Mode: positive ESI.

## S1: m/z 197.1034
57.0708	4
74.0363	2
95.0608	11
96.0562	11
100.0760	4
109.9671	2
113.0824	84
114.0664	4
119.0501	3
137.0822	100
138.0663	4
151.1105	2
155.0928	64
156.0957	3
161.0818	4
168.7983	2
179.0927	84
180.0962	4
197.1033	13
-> Likely formula C8H12N4O2 ([M+H]+, ion C8H13N4O2+). Retention time: 881 s.

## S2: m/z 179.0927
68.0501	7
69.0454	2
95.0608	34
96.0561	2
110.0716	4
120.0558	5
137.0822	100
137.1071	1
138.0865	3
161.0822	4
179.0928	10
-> The ion is C8H11N4O+. Retention time: 882 s.

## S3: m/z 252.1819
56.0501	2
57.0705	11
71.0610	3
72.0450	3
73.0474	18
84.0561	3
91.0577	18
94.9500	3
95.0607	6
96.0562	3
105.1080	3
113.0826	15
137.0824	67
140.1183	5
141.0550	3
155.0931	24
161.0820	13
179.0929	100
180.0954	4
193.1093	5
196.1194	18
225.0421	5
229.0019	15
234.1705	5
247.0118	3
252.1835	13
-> Likely formula C12H21N5O ([M+H]+, ion C12H22N5O+). Retention time: 882 s.

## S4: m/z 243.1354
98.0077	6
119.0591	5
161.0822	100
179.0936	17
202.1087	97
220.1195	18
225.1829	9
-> The ion is C12H15N6+. This ion alone may not settle the call. Retention time: 885 s.

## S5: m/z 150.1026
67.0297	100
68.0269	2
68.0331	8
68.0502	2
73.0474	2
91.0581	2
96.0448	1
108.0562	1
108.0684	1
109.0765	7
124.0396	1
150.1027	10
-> The ion is C8H12N3+. Retention time: 885 s.

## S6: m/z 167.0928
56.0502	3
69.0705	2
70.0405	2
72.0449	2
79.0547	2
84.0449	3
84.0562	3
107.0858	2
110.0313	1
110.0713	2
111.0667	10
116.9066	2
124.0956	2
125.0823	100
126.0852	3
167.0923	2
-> Best ion formula, uncertain: C7H11N4O+. Likely class: Organonitrogen compounds. Retention time: 907 s.

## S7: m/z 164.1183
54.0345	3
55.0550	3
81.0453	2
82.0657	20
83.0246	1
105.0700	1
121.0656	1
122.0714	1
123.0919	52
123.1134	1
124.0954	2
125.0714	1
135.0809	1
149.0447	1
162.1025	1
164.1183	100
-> The ion is C9H14N3+. Retention time: 919 s.

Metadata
MS platform: Q Exactive HF
Preparation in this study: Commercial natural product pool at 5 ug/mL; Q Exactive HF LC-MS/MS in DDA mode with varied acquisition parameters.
Dose: 5 ug/mL
Material: commercial natural products pool
Method: DDA, isolation window setting 2
Study: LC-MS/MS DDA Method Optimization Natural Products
Keywords: Natural compounds, Parameters, DDA
Repository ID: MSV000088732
